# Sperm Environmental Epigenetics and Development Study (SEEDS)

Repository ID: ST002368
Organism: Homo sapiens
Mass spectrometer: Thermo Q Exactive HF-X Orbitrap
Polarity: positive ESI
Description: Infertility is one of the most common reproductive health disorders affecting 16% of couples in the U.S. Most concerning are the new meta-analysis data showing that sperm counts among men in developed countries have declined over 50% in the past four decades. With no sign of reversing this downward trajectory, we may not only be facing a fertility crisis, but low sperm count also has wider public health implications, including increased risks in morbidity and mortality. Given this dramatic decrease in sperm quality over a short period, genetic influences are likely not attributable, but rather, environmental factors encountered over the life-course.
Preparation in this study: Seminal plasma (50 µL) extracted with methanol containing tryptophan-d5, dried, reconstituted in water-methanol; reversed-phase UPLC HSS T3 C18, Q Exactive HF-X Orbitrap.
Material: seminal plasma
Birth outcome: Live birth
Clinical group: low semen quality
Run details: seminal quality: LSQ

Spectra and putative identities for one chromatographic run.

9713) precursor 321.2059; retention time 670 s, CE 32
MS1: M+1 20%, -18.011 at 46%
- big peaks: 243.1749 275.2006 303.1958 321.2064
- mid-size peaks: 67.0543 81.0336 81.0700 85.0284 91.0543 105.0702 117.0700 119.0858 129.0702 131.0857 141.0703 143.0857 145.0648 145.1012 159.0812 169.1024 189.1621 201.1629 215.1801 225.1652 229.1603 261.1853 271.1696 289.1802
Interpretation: Ion formula C19H29O4+; adduct and structure open. (p = 1.00).
Peaks: 67.0543 C5H7+; 81.0336 C5H5O+; 81.0700 C6H9+; 85.0284 C4H5O2+; 91.0543 C7H7+; 105.0702 C8H9+; 117.0700 C9H9+; 119.0858 C9H11+; 129.0702 C10H9+; 131.0857 C10H11+; 141.0703 C11H9+; 143.0857 C11H11+; 145.0648 C10H9O+; 145.1012 C11H13+; 159.0812 C11H11O+; 215.1801 C16H23+; 243.1749 C17H23O+; 261.1853 C17H25O2+; 271.1696 C18H23O2+; 275.2006 C18H27O2+; 289.1802 C18H25O3+; 303.1958 C19H27O3+; 321.2064 precursor

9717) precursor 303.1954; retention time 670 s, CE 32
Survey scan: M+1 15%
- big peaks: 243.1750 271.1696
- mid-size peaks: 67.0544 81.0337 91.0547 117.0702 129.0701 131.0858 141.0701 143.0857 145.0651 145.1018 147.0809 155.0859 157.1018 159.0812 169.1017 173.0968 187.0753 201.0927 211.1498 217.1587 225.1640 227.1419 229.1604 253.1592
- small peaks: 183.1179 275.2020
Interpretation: Ion formula C19H27O3+; adduct and structure open. (p = 1.00).
Peaks: 67.0544 C5H7+; 81.0337 C5H5O+; 91.0547 C7H7+; 117.0702 C9H9+; 129.0701 C10H9+; 131.0858 C10H11+; 141.0701 C11H9+; 143.0857 C11H11+; 145.0651 C10H9O+; 145.1018 C11H13+; 147.0809 C10H11O+; 155.0859 C12H11+; 157.1018 C12H13+; 159.0812 C11H11O+; 169.1017 C13H13+; 173.0968 C12H13O+; 183.1179 C14H15+; 187.0753 C12H11O2+; 217.1587 C15H21O+; 225.1640 C17H21+; 243.1750 C17H23O+; 253.1592 C18H21O+; 271.1696 C18H23O2+

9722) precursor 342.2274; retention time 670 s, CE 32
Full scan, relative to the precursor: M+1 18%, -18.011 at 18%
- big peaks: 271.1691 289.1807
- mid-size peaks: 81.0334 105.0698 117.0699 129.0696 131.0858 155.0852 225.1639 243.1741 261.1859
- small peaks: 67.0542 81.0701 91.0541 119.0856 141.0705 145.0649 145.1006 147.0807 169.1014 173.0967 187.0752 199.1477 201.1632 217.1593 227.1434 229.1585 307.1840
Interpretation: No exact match. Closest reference: alprostadil, CCCCCC(O)C=CC1C(O)CC(=O)C1CCCCCCC(=O)O ([M+NH4]+ 372.2744), shifted by -30.0470 (-C2H6). (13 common, 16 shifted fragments) That gives C18H28O5 ([M+NH4]+). The link is tentative.
Peaks: 67.0542 C5H7+; 81.0334 C5H5O+; 81.0701 C6H9+; 91.0541 C7H7+; 105.0698 C8H9+; 117.0699 C9H9+; 119.0856 C9H11+; 129.0696 C10H9+; 131.0858 C10H11+; 145.1006 C11H13+; 147.0807 C10H11O+; 155.0852 C12H11+; 173.0967 C12H13O+; 225.1639 C17H21+; 243.1741 C17H23O+; 261.1859 C17H25O2+; 271.1691 C18H23O2+; 289.1807 C18H25O3+

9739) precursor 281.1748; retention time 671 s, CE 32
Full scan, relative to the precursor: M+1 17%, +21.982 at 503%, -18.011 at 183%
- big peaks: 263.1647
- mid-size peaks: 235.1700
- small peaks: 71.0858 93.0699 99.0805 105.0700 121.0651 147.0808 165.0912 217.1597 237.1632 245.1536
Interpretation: Level 3: related to the [M+H]+ ion of 9a-hydroxy-3,4a,5-trimethyl-5,6,7,8,8a,9-hexahydro-4H-benzo[f][1]benzofuran-2-one, CC1=C2CC3(C)C(C)CCCC3CC2(O)OC1=O, with +CH2O (+30.0106 Da). (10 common, 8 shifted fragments) So [M+H]+ of C16H24O4. The scaffold is a hypothesis.
Peaks: 93.0699 C7H9+; 99.0805 C6H11O+; 105.0700 C8H9+; 121.0651 C8H9O+; 147.0808 C10H11O+; 165.0912 C10H13O2+; 217.1597 C15H21O+; 235.1700 C15H23O2+; 245.1536 C16H21O2+; 263.1647 C16H23O3+

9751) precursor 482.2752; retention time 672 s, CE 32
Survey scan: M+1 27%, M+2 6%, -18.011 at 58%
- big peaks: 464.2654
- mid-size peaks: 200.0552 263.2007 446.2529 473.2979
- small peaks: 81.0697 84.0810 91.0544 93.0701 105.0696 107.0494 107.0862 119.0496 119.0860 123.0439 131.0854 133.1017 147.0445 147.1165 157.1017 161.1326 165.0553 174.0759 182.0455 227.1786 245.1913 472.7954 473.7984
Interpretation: Ion formula C25H40NO8+; adduct and structure open. (p = 0.97).
Peaks: 81.0697 C6H9+; 84.0810 C5H10N+; 91.0544 C7H7+; 93.0701 C7H9+; 105.0696 C8H9+; 107.0494 C7H7O+; 107.0862 C8H11+; 119.0496 C8H7O+; 119.0860 C9H11+; 123.0439 C7H7O2+; 131.0854 C10H11+; 133.1017 C10H13+; 147.0445 C9H7O2+; 147.1165 C11H15+; 157.1017 C12H13+; 161.1326 C12H17+; 165.0553 C9H9O3+; 174.0759 C7H12NO4+; 182.0455 C8H8NO4+; 200.0552 C8H10NO5+; 263.2007 C17H27O2+; 446.2529 C25H36NO6+; 464.2654 C25H38NO7+

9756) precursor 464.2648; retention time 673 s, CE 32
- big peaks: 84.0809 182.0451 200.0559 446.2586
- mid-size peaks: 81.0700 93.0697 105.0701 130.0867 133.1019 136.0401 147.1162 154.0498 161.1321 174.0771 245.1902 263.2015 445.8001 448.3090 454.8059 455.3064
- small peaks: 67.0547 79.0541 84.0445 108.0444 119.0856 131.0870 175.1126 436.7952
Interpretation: Ion formula C25H38NO7+; adduct and structure open. (p = 0.97).
Peaks: 67.0547 C5H7+; 79.0541 C6H7+; 81.0700 C6H9+; 84.0445 C4H6NO+; 84.0809 C5H10N+; 93.0697 C7H9+; 105.0701 C8H9+; 108.0444 C6H6NO+; 119.0856 C9H11+; 130.0867 C6H12NO2+; 133.1019 C10H13+; 136.0401 C7H6NO2+; 147.1162 C11H15+; 154.0498 C7H8NO3+; 161.1321 C12H17+; 174.0771 C7H12NO4+; 175.1126 C12H15O+; 182.0451 C8H8NO4+; 200.0559 C8H10NO5+; 245.1902 C17H25O+; 263.2015 C17H27O2+

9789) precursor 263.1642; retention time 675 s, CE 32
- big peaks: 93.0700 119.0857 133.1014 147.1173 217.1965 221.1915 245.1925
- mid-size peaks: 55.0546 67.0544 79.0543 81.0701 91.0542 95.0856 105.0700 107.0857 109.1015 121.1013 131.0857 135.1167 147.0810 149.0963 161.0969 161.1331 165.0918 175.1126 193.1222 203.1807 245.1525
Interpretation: Ion formula C16H23O3+; adduct and structure open. (p = 1.00).
Peaks: 55.0546 C4H7+; 67.0544 C5H7+; 79.0543 C6H7+; 81.0701 C6H9+; 91.0542 C7H7+; 93.0700 C7H9+; 95.0856 C7H11+; 105.0700 C8H9+; 107.0857 C8H11+; 109.1015 C8H13+; 119.0857 C9H11+; 121.1013 C9H13+; 131.0857 C10H11+; 133.1014 C10H13+; 135.1167 C10H15+; 147.0810 C10H11O+; 147.1173 C11H15+; 149.0963 C10H13O+; 161.0969 C11H13O+; 161.1331 C12H17+; 165.0918 C10H13O2+; 175.1126 C12H15O+; 193.1222 C12H17O2+

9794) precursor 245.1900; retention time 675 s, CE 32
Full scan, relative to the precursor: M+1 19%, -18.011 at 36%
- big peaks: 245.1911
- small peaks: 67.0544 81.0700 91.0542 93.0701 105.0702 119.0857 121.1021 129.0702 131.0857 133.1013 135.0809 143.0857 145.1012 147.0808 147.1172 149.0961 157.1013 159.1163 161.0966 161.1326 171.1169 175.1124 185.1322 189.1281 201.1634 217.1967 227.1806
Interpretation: Ion formula C17H25O+; adduct and structure open. (p = 1.00).
Peaks: 67.0544 C5H7+; 81.0700 C6H9+; 91.0542 C7H7+; 93.0701 C7H9+; 105.0702 C8H9+; 119.0857 C9H11+; 121.1021 C9H13+; 129.0702 C10H9+; 131.0857 C10H11+; 133.1013 C10H13+; 135.0809 C9H11O+; 143.0857 C11H11+; 145.1012 C11H13+; 147.0808 C10H11O+; 147.1172 C11H15+; 149.0961 C10H13O+; 157.1013 C12H13+; 159.1163 C12H15+; 161.0966 C11H13O+; 161.1326 C12H17+; 171.1169 C13H15+; 175.1124 C12H15O+; 185.1322 C14H17+; 189.1281 C13H17O+; 201.1634 C15H21+; 227.1806 C17H23+; 245.1911 precursor

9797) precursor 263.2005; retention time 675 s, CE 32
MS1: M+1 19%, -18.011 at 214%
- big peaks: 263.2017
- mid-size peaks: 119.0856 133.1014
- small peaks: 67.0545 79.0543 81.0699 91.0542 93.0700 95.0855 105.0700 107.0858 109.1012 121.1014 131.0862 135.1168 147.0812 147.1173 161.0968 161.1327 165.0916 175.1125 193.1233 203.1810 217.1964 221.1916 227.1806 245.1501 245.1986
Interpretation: Ion formula C17H27O2+; adduct and structure open. (p = 1.00).
Peaks: 67.0545 C5H7+; 79.0543 C6H7+; 81.0699 C6H9+; 91.0542 C7H7+; 93.0700 C7H9+; 95.0855 C7H11+; 105.0700 C8H9+; 107.0858 C8H11+; 109.1012 C8H13+; 119.0856 C9H11+; 121.1014 C9H13+; 131.0862 C10H11+; 133.1014 C10H13+; 135.1168 C10H15+; 147.0812 C10H11O+; 147.1173 C11H15+; 161.0968 C11H13O+; 161.1327 C12H17+; 165.0916 C10H13O2+; 175.1125 C12H15O+; 193.1233 C12H17O2+; 227.1806 C17H23+; 263.2017 precursor

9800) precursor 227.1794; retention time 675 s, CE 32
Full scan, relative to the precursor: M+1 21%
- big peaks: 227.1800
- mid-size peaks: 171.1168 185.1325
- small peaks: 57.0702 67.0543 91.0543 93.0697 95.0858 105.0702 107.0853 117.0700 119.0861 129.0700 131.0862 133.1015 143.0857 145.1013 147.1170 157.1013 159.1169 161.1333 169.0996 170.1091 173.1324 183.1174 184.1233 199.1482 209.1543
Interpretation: Ion formula C17H23+; adduct and structure open. (p = 1.00).
Peaks: 57.0702 C4H9+; 91.0543 C7H7+; 93.0697 C7H9+; 95.0858 C7H11+; 105.0702 C8H9+; 117.0700 C9H9+; 119.0861 C9H11+; 129.0700 C10H9+; 131.0862 C10H11+; 133.1015 C10H13+; 143.0857 C11H11+; 145.1013 C11H13+; 147.1170 C11H15+; 157.1013 C12H13+; 159.1169 C12H15+; 161.1333 C12H17+; 171.1168 C13H15+; 173.1324 C13H17+; 183.1174 C14H15+; 185.1325 C14H17+; 199.1482 C15H19+; 227.1800 precursor

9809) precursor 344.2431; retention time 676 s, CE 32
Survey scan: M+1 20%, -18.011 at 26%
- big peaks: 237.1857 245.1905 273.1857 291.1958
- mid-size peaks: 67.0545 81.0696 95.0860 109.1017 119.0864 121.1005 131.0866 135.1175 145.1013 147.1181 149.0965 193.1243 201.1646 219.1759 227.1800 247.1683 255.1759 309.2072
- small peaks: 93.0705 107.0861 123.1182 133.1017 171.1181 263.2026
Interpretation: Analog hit: alprostadil | CCCCCC(O)C=CC1C(O)CC(=O)C1CCCCCCC(=O)O | [M+NH4]+ | delta -28.0313 | -C2H4. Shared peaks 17, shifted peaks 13. Ion C18H34NO5+, neutral C18H30O5. The link is tentative.
Peaks: 67.0545 C5H7+; 81.0696 C6H9+; 93.0705 C7H9+; 95.0860 C7H11+; 107.0861 C8H11+; 109.1017 C8H13+; 119.0864 C9H11+; 121.1005 C9H13+; 131.0866 C10H11+; 133.1017 C10H13+; 135.1175 C10H15+; 145.1013 C11H13+; 149.0965 C10H13O+; 227.1800 C17H23+; 237.1857 C15H25O2+; 245.1905 C17H25O+; 273.1857 C18H25O2+; 291.1958 C18H27O3+; 309.2072 C18H29O4+

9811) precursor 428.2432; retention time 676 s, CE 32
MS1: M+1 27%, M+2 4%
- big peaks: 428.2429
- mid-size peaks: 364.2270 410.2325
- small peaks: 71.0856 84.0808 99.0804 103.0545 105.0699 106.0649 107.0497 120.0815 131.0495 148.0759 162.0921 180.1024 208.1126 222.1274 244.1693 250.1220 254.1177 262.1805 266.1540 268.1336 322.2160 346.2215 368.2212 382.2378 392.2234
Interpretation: Ion formula C25H34NO5+; adduct and structure open. (p = 0.99).
Peaks: 71.0856 C5H11+; 84.0808 C5H10N+; 99.0804 C6H11O+; 103.0545 C8H7+; 105.0699 C8H9+; 106.0649 C7H8N+; 107.0497 C7H7O+; 120.0815 C8H10N+; 131.0495 C9H7O+; 148.0759 C9H10NO+; 162.0921 C10H12NO+; 180.1024 C10H14NO2+; 208.1126 C15H14N+; 222.1274 C16H16N+; 244.1693 C16H22NO+; 250.1220 C17H16NO+; 254.1177 C16H16NO2+; 262.1805 C16H24NO2+; 266.1540 C18H20NO+; 268.1336 C17H18NO2+; 322.2160 C22H28NO+; 364.2270 C24H30NO2+; 368.2212 C23H30NO3+; 382.2378 C24H32NO3+; 392.2234 C25H30NO3+; 410.2325 C25H32NO4+; 428.2429 precursor

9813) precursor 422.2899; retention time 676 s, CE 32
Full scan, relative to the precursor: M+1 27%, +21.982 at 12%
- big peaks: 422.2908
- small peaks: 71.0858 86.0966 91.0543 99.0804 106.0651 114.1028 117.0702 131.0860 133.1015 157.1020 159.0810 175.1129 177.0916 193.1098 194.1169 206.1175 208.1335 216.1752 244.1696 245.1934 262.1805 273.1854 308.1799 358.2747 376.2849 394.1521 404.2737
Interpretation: Likely formula C24H39NO5 ([M+H]+, ion C24H40NO5+). (p = 0.82).
Peaks: 71.0858 C5H11+; 86.0966 C5H12N+; 91.0543 C7H7+; 99.0804 C6H11O+; 106.0651 C7H8N+; 117.0702 C9H9+; 131.0860 C10H11+; 133.1015 C10H13+; 157.1020 C12H13+; 159.0810 C11H11O+; 175.1129 C12H15O+; 177.0916 C11H13O2+; 194.1169 C11H16NO2+; 206.1175 C12H16NO2+; 208.1335 C12H18NO2+; 216.1752 C15H22N+; 244.1696 C16H22NO+; 262.1805 C16H24NO2+; 273.1854 C18H25O2+; 358.2747 C23H36NO2+; 376.2849 C23H38NO3+; 422.2908 precursor

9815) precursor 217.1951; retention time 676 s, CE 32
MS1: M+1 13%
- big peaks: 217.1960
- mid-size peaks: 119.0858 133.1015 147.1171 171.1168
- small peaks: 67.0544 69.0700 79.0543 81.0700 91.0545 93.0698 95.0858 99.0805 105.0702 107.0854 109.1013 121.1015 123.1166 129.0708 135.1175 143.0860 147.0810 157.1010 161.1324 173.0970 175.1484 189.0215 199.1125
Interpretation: Ion formula C16H25+; adduct and structure open. (p = 1.00).
Peaks: 67.0544 C5H7+; 69.0700 C5H9+; 79.0543 C6H7+; 81.0700 C6H9+; 91.0545 C7H7+; 93.0698 C7H9+; 95.0858 C7H11+; 105.0702 C8H9+; 107.0854 C8H11+; 109.1013 C8H13+; 119.0858 C9H11+; 121.1015 C9H13+; 123.1166 C9H15+; 133.1015 C10H13+; 135.1175 C10H15+; 147.1171 C11H15+; 161.1324 C12H17+; 175.1484 C13H19+; 217.1960 precursor

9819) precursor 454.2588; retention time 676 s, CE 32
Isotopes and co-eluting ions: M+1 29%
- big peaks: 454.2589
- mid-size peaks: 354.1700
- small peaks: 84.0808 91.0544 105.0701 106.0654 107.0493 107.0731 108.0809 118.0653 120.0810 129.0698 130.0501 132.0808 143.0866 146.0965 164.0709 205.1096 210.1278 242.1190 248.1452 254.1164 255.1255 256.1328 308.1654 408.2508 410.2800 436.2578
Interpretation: Ion formula probably C27H36NO5+. (p = 0.89).
Peaks: 84.0808 C5H10N+; 105.0701 C8H9+; 106.0654 C7H8N+; 107.0731 C7H9N+•; 108.0809 C7H10N+; 118.0653 C8H8N+; 120.0810 C8H10N+; 129.0698 C10H9+; 130.0501 C5H8NO3+; 132.0808 C9H10N+; 143.0866 C11H11+; 146.0965 C10H12N+; 164.0709 C9H10NO2+; 205.1096 C12H15NO2+•; 210.1278 C15H16N+; 255.1255 C16H17NO2+•; 256.1328 C16H18NO2+; 308.1654 C20H22NO2+; 354.1700 C21H24NO4+; 454.2589 precursor

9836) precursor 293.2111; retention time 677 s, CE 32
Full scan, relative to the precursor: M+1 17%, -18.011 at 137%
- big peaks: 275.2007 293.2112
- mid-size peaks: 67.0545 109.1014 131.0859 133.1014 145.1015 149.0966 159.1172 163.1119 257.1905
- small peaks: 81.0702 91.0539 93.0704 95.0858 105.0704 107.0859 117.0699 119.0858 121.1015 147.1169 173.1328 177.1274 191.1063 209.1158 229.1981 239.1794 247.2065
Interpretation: Ion formula C18H29O3+; adduct and structure open. (p = 1.00).
Peaks: 67.0545 C5H7+; 81.0702 C6H9+; 91.0539 C7H7+; 93.0704 C7H9+; 95.0858 C7H11+; 105.0704 C8H9+; 107.0859 C8H11+; 109.1014 C8H13+; 117.0699 C9H9+; 119.0858 C9H11+; 121.1015 C9H13+; 131.0859 C10H11+; 133.1014 C10H13+; 145.1015 C11H13+; 147.1169 C11H15+; 149.0966 C10H13O+; 159.1172 C12H15+; 163.1119 C11H15O+; 173.1328 C13H17+; 177.1274 C12H17O+; 191.1063 C12H15O2+; 239.1794 C18H23+; 247.2065 C17H27O+; 257.1905 C18H25O+; 275.2007 C18H27O2+; 293.2112 precursor

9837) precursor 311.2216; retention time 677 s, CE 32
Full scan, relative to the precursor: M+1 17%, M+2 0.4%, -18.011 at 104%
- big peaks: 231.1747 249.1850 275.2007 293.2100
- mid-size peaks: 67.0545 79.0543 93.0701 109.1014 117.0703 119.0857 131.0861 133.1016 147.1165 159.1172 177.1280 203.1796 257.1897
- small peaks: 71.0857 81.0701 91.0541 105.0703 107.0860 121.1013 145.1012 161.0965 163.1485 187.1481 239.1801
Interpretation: Ion formula C18H31O4+; adduct and structure open. (p = 1.00).
Peaks: 67.0545 C5H7+; 71.0857 C5H11+; 79.0543 C6H7+; 81.0701 C6H9+; 91.0541 C7H7+; 93.0701 C7H9+; 105.0703 C8H9+; 107.0860 C8H11+; 109.1014 C8H13+; 117.0703 C9H9+; 119.0857 C9H11+; 121.1013 C9H13+; 131.0861 C10H11+; 133.1016 C10H13+; 145.1012 C11H13+; 147.1165 C11H15+; 159.1172 C12H15+; 161.0965 C11H13O+; 163.1485 C12H19+; 177.1280 C12H17O+; 203.1796 C15H23+; 231.1747 C16H23O+; 239.1801 C18H23+; 249.1850 C16H25O2+; 257.1897 C18H25O+; 275.2007 C18H27O2+

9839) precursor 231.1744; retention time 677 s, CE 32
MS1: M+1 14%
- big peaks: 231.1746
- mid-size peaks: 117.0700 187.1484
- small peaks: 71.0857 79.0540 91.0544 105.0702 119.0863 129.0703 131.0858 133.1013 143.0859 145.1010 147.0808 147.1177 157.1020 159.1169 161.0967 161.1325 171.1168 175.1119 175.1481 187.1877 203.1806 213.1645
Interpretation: Ion formula C16H23O+; adduct and structure open. (p = 1.00).
Peaks: 71.0857 C5H11+; 91.0544 C7H7+; 105.0702 C8H9+; 117.0700 C9H9+; 119.0863 C9H11+; 129.0703 C10H9+; 131.0858 C10H11+; 133.1013 C10H13+; 143.0859 C11H11+; 145.1010 C11H13+; 147.0808 C10H11O+; 147.1177 C11H15+; 157.1020 C12H13+; 159.1169 C12H15+; 161.0967 C11H13O+; 161.1325 C12H17+; 171.1168 C13H15+; 175.1119 C12H15O+; 175.1481 C13H19+; 187.1484 C14H19+; 203.1806 C15H23+; 213.1645 C16H21+; 231.1746 precursor

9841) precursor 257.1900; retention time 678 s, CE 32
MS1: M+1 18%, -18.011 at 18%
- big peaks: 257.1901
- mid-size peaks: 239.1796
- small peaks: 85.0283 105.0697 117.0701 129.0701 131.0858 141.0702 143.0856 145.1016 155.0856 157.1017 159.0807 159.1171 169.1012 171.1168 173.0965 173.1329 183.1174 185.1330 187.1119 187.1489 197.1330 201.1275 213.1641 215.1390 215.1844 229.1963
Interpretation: Ion formula C18H25O+; adduct and structure open. (p = 1.00).
Peaks: 105.0697 C8H9+; 117.0701 C9H9+; 129.0701 C10H9+; 131.0858 C10H11+; 141.0702 C11H9+; 143.0856 C11H11+; 145.1016 C11H13+; 155.0856 C12H11+; 157.1017 C12H13+; 159.0807 C11H11O+; 159.1171 C12H15+; 169.1012 C13H13+; 171.1168 C13H15+; 173.0965 C12H13O+; 173.1329 C13H17+; 183.1174 C14H15+; 185.1330 C14H17+; 187.1119 C13H15O+; 187.1489 C14H19+; 197.1330 C15H17+; 201.1275 C14H17O+; 213.1641 C16H21+; 229.1963 C17H25+; 239.1796 C18H23+; 257.1901 precursor

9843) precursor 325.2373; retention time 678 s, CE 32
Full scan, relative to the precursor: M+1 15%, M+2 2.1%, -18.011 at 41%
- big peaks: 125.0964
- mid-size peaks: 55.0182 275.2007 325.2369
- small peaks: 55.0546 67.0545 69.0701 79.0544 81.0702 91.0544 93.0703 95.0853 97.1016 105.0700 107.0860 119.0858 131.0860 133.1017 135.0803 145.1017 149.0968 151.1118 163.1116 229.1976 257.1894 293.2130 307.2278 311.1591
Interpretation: Likely formula C19H32O4 ([M+H]+, ion C19H33O4+). (p = 0.89).
Peaks: 55.0182 C3H3O+; 55.0546 C4H7+; 69.0701 C5H9+; 79.0544 C6H7+; 81.0702 C6H9+; 91.0544 C7H7+; 93.0703 C7H9+; 95.0853 C7H11+; 97.1016 C7H13+; 107.0860 C8H11+; 119.0858 C9H11+; 125.0964 C8H13O+; 131.0860 C10H11+; 133.1017 C10H13+; 135.0803 C9H11O+; 145.1017 C11H13+; 151.1118 C10H15O+; 257.1894 C18H25O+; 275.2007 C18H27O2+; 307.2278 C19H31O3+; 325.2369 precursor

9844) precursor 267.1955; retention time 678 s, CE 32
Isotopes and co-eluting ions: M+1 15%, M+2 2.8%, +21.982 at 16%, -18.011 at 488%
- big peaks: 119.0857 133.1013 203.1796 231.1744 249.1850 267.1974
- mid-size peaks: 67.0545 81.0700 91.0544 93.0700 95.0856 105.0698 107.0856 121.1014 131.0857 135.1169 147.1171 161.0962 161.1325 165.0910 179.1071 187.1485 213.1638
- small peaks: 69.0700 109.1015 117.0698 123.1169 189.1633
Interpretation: Unknown.

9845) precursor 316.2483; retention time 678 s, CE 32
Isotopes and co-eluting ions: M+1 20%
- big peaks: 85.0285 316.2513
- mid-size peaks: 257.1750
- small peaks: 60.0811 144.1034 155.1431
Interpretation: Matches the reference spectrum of CAR 10:0: C17H33NO4, ion [M+H]+. Branching and the place of the chain on the backbone are not determined.
Peaks: 60.0811 C3H10N+; 85.0285 C4H5O2+; 155.1431 C10H19O+; 257.1750 C14H25O4+; 316.2513 precursor
